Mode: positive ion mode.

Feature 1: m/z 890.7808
DOMINANT (above 50% of base peak): 855.7414 [C55H99O6+ (loss of H2O + NH3)]
MAJOR (20-50%): 890.7773 [C55H104NO7+ (precursor)] / 599.5032 / 577.5185 [C37H69O4+]
MINOR (5-20%): 573.4877 [C37H65O4+] / 261.2216 [C18H29O+] / 837.7317 [C55H97O5+ (loss of 2 H2O + NH3)]
TRACE (below 5%): 575.5018 [C37H67O4+]
Likely formula C55H100O7 ([M+NH4]+, ion C55H104NO7+). Class: Glycerolipids. Estimated probability 0.99. Retention 9.3 min.

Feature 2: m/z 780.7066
DOMINANT (above 50% of base peak): 780.7061 [C48H94NO6+ (precursor)]
MINOR (5-20%): 481.4243 [C30H57O4+] / 521.4556 [C33H61O4+] / 563.5018 [C36H67O4+] / 507.4402 [C32H59O4+] / 535.4706 [C34H63O4+] / 495.4396 [C31H59O4+] / 509.4560 [C32H61O4+] / 577.5174 [C37H69O4+]
TRACE (below 5%): 549.4860 [C35H65O4+] / 493.4231 [C31H57O4+] / 537.4865 [C34H65O4+] / 591.5320 [C38H71O4+] / 523.4717 [C33H63O4+]
Lipid: TG 45:1 (C48H90O6, [M+NH4]+). Retention 10.0 min.

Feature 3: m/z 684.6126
DOMINANT (above 50% of base peak): 684.6110 [C41H82NO6+ (precursor)] / 467.4091 [C29H55O4+] / 439.3780 [C27H51O4+]
MINOR (5-20%): 495.4400 [C31H59O4+] / 411.3458 [C25H47O4+] / 634.6448 / 652.6567
triacylglycerol; TG 38:0; C41H78O6; [M+NH4]+. Only the total of carbons and double bonds is known. Retention 9.1 min.

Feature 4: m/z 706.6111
DOMINANT (above 50% of base peak): 369.3516 [C27H45+]
MAJOR (20-50%): 671.5742 [C47H75O2+ (loss of H2O + NH3)]
MINOR (5-20%): 706.6120 [C47H80NO3+ (precursor)] / 367.3362 [C27H43+] / 673.5834
TRACE (below 5%): 303.2325 [C20H31O2+]
[M+NH4]+ of CE 20:4;O, C47H76O3. Estimated probability 0.98. Retention 9.3 min.

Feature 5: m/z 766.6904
DOMINANT (above 50% of base peak): 766.6902 [C47H92NO6+ (precursor)]
MAJOR (20-50%): 493.4253 [C31H57O4+] / 467.4100 [C29H55O4+] / 577.5187 [C37H69O4+]
MINOR (5-20%): 521.4563 [C33H61O4+] / 549.4877 [C35H65O4+] / 495.4398 [C31H59O4+] / 551.5016 [C35H67O4+] / 465.3931 [C29H53O4+]
TRACE (below 5%): 523.4720 [C33H63O4+] / 605.5491 [C39H73O4+]
Level 3: TG 44:1 | C47H88O6 | [M+NH4]+. Retention 9.9 min.

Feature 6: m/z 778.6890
DOMINANT (above 50% of base peak): 778.6912 [C48H92NO6+ (precursor)]
MINOR (5-20%): 481.4247 [C30H57O4+] / 561.4866 [C36H65O4+] / 519.4408 [C33H59O4+] / 479.4085 [C30H55O4+] / 505.4250 [C32H57O4+] / 575.5014 [C37H67O4+]
TRACE (below 5%): 743.6201 / 507.4393 [C32H59O4+] / 533.4562 [C34H61O4+] / 589.5170 [C38H69O4+] / 491.4096 [C31H55O4+] / 493.4231 [C31H57O4+] / 521.4573 [C33H61O4+] / 577.5196 [C37H69O4+] / 547.4717 [C35H63O4+] / 761.6517 / 603.5361 [C39H71O4+] / 563.5045 [C36H67O4+] / 535.4716 [C34H63O4+] / 522.5233 [C34H68NO2+] / 491.3413
triacylglycerol; TG 45:2; C48H88O6; [M+NH4]+. Only the total of carbons and double bonds is known. Retention 9.8 min.

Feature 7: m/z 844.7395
DOMINANT (above 50% of base peak): 547.4692 [C35H63O4+] / 599.4998 / 827.7072 / 844.7326 [C53H98NO6+ (precursor)] / 573.4844
MAJOR (20-50%): 545.4544 [C35H61O4+] / 549.4864 [C35H65O4+] / 571.4706 [C37H63O4+] / 601.5146
MINOR (5-20%): 809.7001 [C53H93O5+ (loss of H2O + NH3)] / 575.5009 [C37H67O4+] / 263.2369 [C18H31O+] / 842.0316 / 548.9988 / 261.2213 [C18H29O+]
Lipid: TG 50:4 (C53H94O6, [M+NH4]+). Retention 10.0 min.

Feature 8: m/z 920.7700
DOMINANT (above 50% of base peak): 920.7640 [C59H102NO6+ (precursor)]
MAJOR (20-50%): 599.5020 [C39H67O4+] / 601.5173 [C39H69O4+]
MINOR (5-20%): 903.7406 [C59H99O6+ (loss of NH3)] / 623.5018 [C41H67O4+] / 575.5019 [C37H67O4+] / 621.4864 [C41H65O4+] / 625.5172 [C41H69O4+] / 573.4858 [C37H65O4+]
TRACE (below 5%): 647.5015 [C43H67O4+] / 337.2734 [C21H37O3+] / 339.2887 [C21H39O3+] / 649.5158 [C43H69O4+] / 917.8101 / 911.7746 / 287.2360 [C20H31O+] / 285.2206 [C20H29O+] / 597.4857 [C39H65O4+] / 885.7268 / 269.2255 [C20H29+] / 203.1786 [C15H23+]
Level 3: TG 56:8 | C59H98O6 | [M+NH4]+. Only the total of carbons and double bonds is known. Retention 10.1 min.

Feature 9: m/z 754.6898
DOMINANT (above 50% of base peak): 754.6915 [C46H92NO6+ (precursor)]
MAJOR (20-50%): 481.4250 [C30H57O4+] / 495.4405 [C31H59O4+] / 509.4553 [C32H61O4+] / 537.4868 [C34H65O4+]
MINOR (5-20%): 467.4093 [C29H55O4+] / 523.4698 [C33H63O4+]
TRACE (below 5%): 565.5188 [C36H69O4+] / 551.5045 [C35H67O4+] / 453.3922 [C28H53O4+]
Lipid: TG 43:0 (C46H88O6, [M+NH4]+). Only the total of carbons and double bonds is known. Retention 9.9 min.

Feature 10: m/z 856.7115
DOMINANT (above 50% of base peak): 856.7131 [C50H99NO7P+ (precursor)]
MINOR (5-20%): 184.0727 [C5H15NO4P+] / 751.7613 / 748.6118
TRACE (below 5%): 751.5698 / 751.6028 / 632.6312 [C42H82NO2+] / 791.5508 / 710.3881 / 839.6741 / 450.3608 [C27H48NO4+] / 736.6470 / 751.6531 / 264.2670 / 650.6534 / 634.6377 / 713.5665 / 711.3815 / 736.6107 / 710.3629 / 633.6407
Level 3: PC O-42:2 | C50H98NO7P | [M+H]+. Retention 9.0 min.

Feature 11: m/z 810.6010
DOMINANT (above 50% of base peak): 810.5984 [C46H85NO8P+ (precursor)]
MINOR (5-20%): 184.0724 [C5H15NO4P+] / 735.5665 [C44H80O6P+ (loss of C2H5NO2)] / 771.6223 / 735.6429 / 537.4490 [C33H61O5+]
TRACE (below 5%): 565.4792 / 523.4720 [C33H63O4+] / 495.4406 [C31H59O4+] / 772.0876 / 751.5873 [C44H82NO6P+•] / 627.5323 [C41H71O4+] / 465.3926 [C29H53O4+] / 369.3508 [C27H45+] / 793.6890 / 519.4415 [C33H59O4+] / 593.5142 [C37H69O5+] / 793.6344 / 489.3913 [C31H53O4+] / 717.6173 / 672.5823 / 695.5753 [C42H80O5P+]
phosphatidylcholine; PC 38:4; C46H84NO8P; [M+H]+. Only the total of carbons and double bonds is known. Retention 9.2 min.

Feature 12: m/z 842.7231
DOMINANT (above 50% of base peak): 842.7183 [C53H96NO6+ (precursor)] / 547.4713 [C35H63O4+]
MAJOR (20-50%): 545.4558 [C35H61O4+] / 597.4871 [C39H65O4+] / 825.6950 [C53H93O6+ (loss of NH3)]
MINOR (5-20%): 571.4716 [C37H63O4+] / 599.5023 [C39H67O4+] / 543.4402 [C35H59O4+] / 601.5179 [C39H69O4+] / 549.4875 [C35H65O4+] / 573.4867 [C37H65O4+]
TRACE (below 5%): 569.4559 [C37H61O4+] / 807.6841 [C53H91O5+ (loss of H2O + NH3)] / 261.2214 [C18H29O+] / 745.6299 [C47H85O6+ (loss of C6H11N)] / 575.5026 [C37H67O4+] / 337.2737 [C21H37O3+] / 840.0184 / 521.4557 [C33H61O4+]
Level 3: TG 50:5 | C53H92O6 | [M+NH4]+. Retention 9.8 min.

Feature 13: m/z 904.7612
DOMINANT (above 50% of base peak): 904.7535 [C55H102NO8+ (precursor)]
MAJOR (20-50%): 631.4931 [C39H67O6+] / 605.4764 [C37H65O6+] / 577.5179 [C37H69O4+]
MINOR (5-20%): 887.7329 [C55H99O8+ (loss of NH3)] / 293.2112 [C18H29O3+]
TRACE (below 5%): 869.7163 / 899.7274
Level 3: C55H98O8 | [M+NH4]+ | TG 52:4;O2 or isomer. Sum composition; the individual chains are not resolved. Class: triacylglycerol. Retention 9.0 min.

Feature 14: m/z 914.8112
DOMINANT (above 50% of base peak): 603.5343 [C39H71O4+]
MINOR (5-20%): 897.7537 / 88.1135 / 601.5182 [C39H69O4+] / 575.5035 [C37H67O4+] / 615.4976 [C39H67O5+]
Likely formula C58H104O6 ([M+NH4]+, ion C58H108NO6+). Class: Glycerolipids. Estimated probability 0.98. Retention 10.1 min.

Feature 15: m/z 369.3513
DOMINANT (above 50% of base peak): 369.3523 [C27H45+ (precursor)]
MINOR (5-20%): 161.1328 [C12H17+] / 147.1174 [C11H15+] / 367.3357 / 135.1173 [C10H15+]
TRACE (below 5%): 175.1485 [C13H19+] / 95.0867 / 133.1017 [C10H13+] / 149.1327 [C11H17+] / 119.0857 [C9H11+] / 81.0715 / 215.1794 [C16H23+] / 243.2109 [C18H27+] / 109.1020 [C8H13+] / 121.1019 [C9H13+] / 259.2419 [C19H31+] / 189.1638 [C14H21+] / 257.2264 [C19H29+] / 287.2734 [C21H35+ (loss of C6H10)] / 203.1798 [C15H23+] / 107.0862 [C8H11+] / 93.0706 [C7H9+]
Composition C27H45+; not identified further. Class: Steroids and steroid derivatives. Possibly formed in the source. Estimated probability 1.00. Retention 9.3 min.

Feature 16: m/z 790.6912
DOMINANT (above 50% of base peak): 790.6878 [C49H92NO6+ (precursor)]
MAJOR (20-50%): 493.4240 [C31H57O4+] / 491.4084 [C31H55O4+] / 573.4861 [C37H65O4+] / 601.5173 [C39H69O4+] / 517.4241 [C33H57O4+] / 495.4393 [C31H59O4+]
MINOR (5-20%): 545.4557 [C35H61O4+] / 519.4399 [C33H59O4+] / 575.5017 [C37H67O4+] / 773.6618 [C49H89O6+ (loss of NH3)] / 547.4709 [C35H63O4+]
TRACE (below 5%): 521.4548 [C33H61O4+] / 755.6522 [C49H87O5+ (loss of H2O + NH3)] / 603.5315 [C39H71O4+] / 261.2209 [C18H29O+] / 788.1552
[M+NH4]+ of TG 46:3, C49H88O6 (rule-based lipid annotation). Retention 9.7 min.

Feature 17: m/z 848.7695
DOMINANT (above 50% of base peak): 834.7185 / 523.4699 [C33H63O4+]
MAJOR (20-50%): 834.6006 / 575.5010 [C37H67O4+]
MINOR (5-20%): 795.6426 / 577.5133 / 805.6200 / 603.5300 / 549.4858 [C35H65O4+] / 817.6878 / 102.1274 [C6H16N+] / 805.6993 / 184.0728 / 551.5008 [C35H67O4+]
TRACE (below 5%): 761.5900 / 547.4675
[M+NH4]+ of TG 50:2, C53H98O6 (rule-based lipid annotation). Retention 9.7 min.

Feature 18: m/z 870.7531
DOMINANT (above 50% of base peak): 573.4846 [C37H65O4+] / 599.4997 / 853.7231 [C55H97O6+ (loss of NH3)] / 870.7490 [C55H100NO6+ (precursor)]
MAJOR (20-50%): 575.4995 / 597.4857 [C39H65O4+] / 571.4705 [C37H63O4+]
MINOR (5-20%): 601.5148 / 835.7159 [C55H95O5+ (loss of H2O + NH3)] / 263.2370 [C18H31O+] / 261.2214 [C18H29O+] / 867.9632 / 337.2738 [C21H37O3+] / 575.0505
triacylglycerol; TG 52:5; C55H96O6; [M+NH4]+. Sum composition; the individual chains are not resolved. Retention 10.0 min.

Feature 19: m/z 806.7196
DOMINANT (above 50% of base peak): 806.7214 [C50H96NO6+ (precursor)]
MINOR (5-20%): 509.4553 [C32H61O4+] / 547.4708 [C35H63O4+] / 561.4863 [C36H65O4+] / 533.4544 [C34H61O4+] / 549.4873 [C35H65O4+] / 507.4402 [C32H59O4+] / 535.4716 [C34H63O4+]
TRACE (below 5%): 589.5169 [C38H69O4+] / 521.4543 [C33H61O4+] / 575.5012 [C37H67O4+] / 563.5017 [C36H67O4+] / 519.4381 [C33H59O4+] / 577.5169 [C37H69O4+] / 523.4718 [C33H63O4+] / 603.5328 [C39H71O4+] / 789.6938 [C50H93O6+ (loss of NH3)] / 537.4861 [C34H65O4+] / 184.0732 / 505.4225 [C32H57O4+]
triacylglycerol; TG 47:2; C50H92O6; [M+NH4]+. Only the total of carbons and double bonds is known. Retention 10.1 min.

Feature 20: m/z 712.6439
DOMINANT (above 50% of base peak): 712.6429 [C43H86NO6+ (precursor)] / 439.3779 [C27H51O4+] / 495.4404 [C31H59O4+]
MAJOR (20-50%): 467.4088 [C29H55O4+] / 523.4716 [C33H63O4+]
MINOR (5-20%): 551.5018 [C35H67O4+] / 411.3471 [C25H47O4+]
TRACE (below 5%): 708.6262
Level 3: TG 40:0 | C43H82O6 | [M+NH4]+. Retention 9.5 min.

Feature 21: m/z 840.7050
DOMINANT (above 50% of base peak): 840.7076 [C53H94NO6+ (precursor)]
MINOR (5-20%): 520.4457 [C33H60O4+•] / 600.5078 / 519.4403 [C33H59O4+] / 495.4419 [C31H59O4+] / 521.4573 [C33H61O4+] / 601.5197 [C39H69O4+] / 817.7117 / 823.6807 [C53H91O6+ (loss of NH3)]
TRACE (below 5%): 599.5047 [C39H67O4+] / 573.4877 [C37H65O4+] / 522.4611 / 575.5039 [C37H67O4+] / 567.4391 [C37H59O4+] / 800.6863 [C51H92O6+•] / 543.4415 [C35H59O4+] / 518.4292 / 545.4551 [C35H61O4+] / 595.4726 [C39H63O4+] / 546.4617 [C35H62O4+•] / 541.4274 [C35H57O4+] / 623.5016 [C41H67O4+]
Level 3: TG 50:6 | C53H90O6 | [M+NH4]+. Sum composition; the individual chains are not resolved. Retention 9.7 min.

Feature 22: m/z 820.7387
DOMINANT (above 50% of base peak): 547.4688 / 575.4998 / 521.4534 / 523.4686 / 549.4848 [C35H65O4+] / 820.7330 [C51H98NO6+ (precursor)] / 603.5320 [C39H71O4+]
MAJOR (20-50%): 577.5161 [C37H69O4+]
MINOR (5-20%): 803.7108 [C51H95O6+ (loss of NH3)] / 519.4404 [C33H59O4+] / 263.2370 [C18H31O+] / 818.1106
Level 3: TG 48:2 | C51H94O6 | [M+NH4]+. Retention 10.2 min.

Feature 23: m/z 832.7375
DOMINANT (above 50% of base peak): 832.7387 [C52H98NO6+ (precursor)]
MINOR (5-20%): 535.4718 [C34H63O4+] / 495.4414 [C31H59O4+] / 573.4871 [C37H65O4+] / 575.5021 [C37H67O4+] / 559.4718 [C36H63O4+] / 561.4863 [C36H65O4+] / 537.4865 [C34H65O4+] / 523.4724 [C33H63O4+] / 551.5036 [C35H67O4+]
TRACE (below 5%): 533.4550 [C34H61O4+] / 815.7100 [C52H95O6+ (loss of NH3)] / 587.5016 [C38H67O4+] / 547.4709 [C35H63O4+] / 768.7071 [C47H94NO6+ (loss of C5H4)] / 467.4077 [C29H55O4+] / 601.5174 [C39H69O4+] / 545.4564 [C35H61O4+] / 563.5027 [C36H67O4+] / 549.4869 [C35H65O4+] / 797.7051 [C52H93O5+ (loss of H2O + NH3)] / 589.5164 [C38H69O4+]
[M+NH4]+ of TG 49:3, C52H94O6 (rule-based lipid annotation). Sum composition; the individual chains are not resolved. Retention 10.1 min.

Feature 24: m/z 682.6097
DOMINANT (above 50% of base peak): 369.3514 [C27H45+]
MINOR (5-20%): 682.6129 [C45H80NO3+ (precursor)] / 297.2417 [C18H33O3+] / 665.5861 [C45H77O3+ (loss of NH3)]
[M+NH4]+ of CE 18:2;O, C45H76O3. Estimated probability 0.98. Retention 9.7 min.

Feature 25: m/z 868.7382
DOMINANT (above 50% of base peak): 868.7330 [C55H98NO6+ (precursor)] / 571.4702 [C37H63O4+] / 573.4857 [C37H65O4+]
MAJOR (20-50%): 597.4858 [C39H65O4+] / 851.7097 [C55H95O6+ (loss of NH3)]
MINOR (5-20%): 599.5014 [C39H67O4+] / 833.6995 [C55H93O5+ (loss of H2O + NH3)]
TRACE (below 5%): 261.2214 [C18H29O+] / 569.4550 [C37H61O4+] / 595.4697 [C39H63O4+] / 847.6763 / 865.9468 / 337.2734 [C21H37O3+]
triacylglycerol; TG 52:6; C55H94O6; [M+NH4]+. Retention 9.8 min.

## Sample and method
Run type: pooled QC
Data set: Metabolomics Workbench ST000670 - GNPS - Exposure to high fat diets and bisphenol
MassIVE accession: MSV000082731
